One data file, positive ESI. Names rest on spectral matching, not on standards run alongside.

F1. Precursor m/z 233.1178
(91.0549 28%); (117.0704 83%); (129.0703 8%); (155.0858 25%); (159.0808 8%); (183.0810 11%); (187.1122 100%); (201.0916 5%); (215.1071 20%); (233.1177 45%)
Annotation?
Neutral formula C14H16O3 ([M+H]+); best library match Dihydrokavain, SMILES COC1=CC(=O)OC(CCc2ccccc2)C1. Compound class: Phenylpropanoids and polyketides > Kavalactones. tR 4.7 min.

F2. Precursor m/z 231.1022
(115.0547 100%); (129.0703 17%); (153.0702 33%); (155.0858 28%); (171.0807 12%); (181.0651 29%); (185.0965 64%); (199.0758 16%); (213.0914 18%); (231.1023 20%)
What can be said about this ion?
[M+H]+, C14H14O3, O=C1C=C(OC)CC(C=Cc2ccccc2)O1, Kawain [level 2]. Belongs to Kavalactones. tR 4.8 min.

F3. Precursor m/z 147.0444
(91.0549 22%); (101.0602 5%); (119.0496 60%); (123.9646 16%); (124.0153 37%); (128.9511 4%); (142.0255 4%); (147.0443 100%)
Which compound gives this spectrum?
Composition C9H7O2+; not identified further. (p = 1.00). tR 4.8 min.

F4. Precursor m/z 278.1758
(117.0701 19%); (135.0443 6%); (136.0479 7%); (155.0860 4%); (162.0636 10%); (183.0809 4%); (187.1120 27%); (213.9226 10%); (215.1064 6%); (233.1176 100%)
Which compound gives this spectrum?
Composition C16H24NO3+; not identified further. (p = 0.99). tR 4.7 min.

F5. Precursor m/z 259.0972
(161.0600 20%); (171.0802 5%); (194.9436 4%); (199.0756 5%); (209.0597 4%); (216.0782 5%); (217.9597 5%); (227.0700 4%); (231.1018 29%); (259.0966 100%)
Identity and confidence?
Putatively Yangonin (C15H14O4, [M+H]+): COc1ccc(C=Cc2cc(OC)cc(=O)o2)cc1 A positional isomer or stereoisomer could give the same spectrum. Class: Phenylpropanoids and polyketides / Kavalactones. tR 4.6 min.

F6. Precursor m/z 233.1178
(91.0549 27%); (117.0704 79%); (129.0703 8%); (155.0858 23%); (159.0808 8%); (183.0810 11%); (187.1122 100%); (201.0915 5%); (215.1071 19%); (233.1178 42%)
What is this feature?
Putatively Dihydrokavain (C14H16O3, [M+H]+): COC1=CC(=O)OC(CCc2ccccc2)C1 No standard was run, so an isomer is possible. Class: Phenylpropanoids and polyketides > Kavalactones. tR 4.8 min.

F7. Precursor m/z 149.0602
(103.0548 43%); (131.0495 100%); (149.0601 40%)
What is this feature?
Likely formula C9H8O2 ([M+H]+, ion C9H9O2+). (p = 0.94). tR 4.8 min.
Possible structures for C9H8O2 [M+H]+ (probability): Cinnamic acid, O=C(O)C=Cc1ccccc1: 34% | not listed: 66%

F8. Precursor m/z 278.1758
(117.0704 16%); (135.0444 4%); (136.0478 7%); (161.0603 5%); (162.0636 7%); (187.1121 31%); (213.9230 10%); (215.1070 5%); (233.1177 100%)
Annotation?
Composition C16H24NO3+; not identified further. (p = 0.99). tR 4.8 min.

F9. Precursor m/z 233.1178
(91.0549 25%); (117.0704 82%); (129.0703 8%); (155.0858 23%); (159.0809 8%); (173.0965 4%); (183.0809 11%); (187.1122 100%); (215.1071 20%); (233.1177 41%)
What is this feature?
[M+H]+, C14H16O3, COC1=CC(=O)OC(CCc2ccccc2)C1, Dihydrokavain [level 2] Co-elutes with F4, which gives this ion as a fragment: possibly formed in the source. tR 4.6 min.

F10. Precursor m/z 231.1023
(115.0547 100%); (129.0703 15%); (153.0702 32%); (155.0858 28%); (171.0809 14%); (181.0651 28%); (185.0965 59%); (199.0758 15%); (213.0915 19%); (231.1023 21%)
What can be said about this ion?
Level 2: Kawain | C14H14O3 | [M+H]+ | COC1=CC(=O)OC(C=Cc2ccccc2)C1 A positional isomer or stereoisomer could give the same spectrum. May be an in-source fragment of F5. tR 4.6 min.

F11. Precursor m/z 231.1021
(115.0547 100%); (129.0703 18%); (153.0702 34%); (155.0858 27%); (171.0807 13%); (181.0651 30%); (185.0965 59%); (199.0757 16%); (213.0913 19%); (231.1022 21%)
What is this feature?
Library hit: Kawain; C14H14O3; [M+H]+; COC1=CC(=O)OC(C=Cc2ccccc2)C1. Stereochemistry is not determined. May be an in-source fragment of F5. tR 4.7 min.

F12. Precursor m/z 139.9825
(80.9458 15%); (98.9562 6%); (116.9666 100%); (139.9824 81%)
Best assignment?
No confident match or formula. tR 4.8 min.

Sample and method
Source: Piper betle
Mass spectrometer: Q Exactive
Study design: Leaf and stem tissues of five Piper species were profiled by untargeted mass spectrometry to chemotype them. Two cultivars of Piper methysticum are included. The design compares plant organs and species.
This injection: material: leaf
Study: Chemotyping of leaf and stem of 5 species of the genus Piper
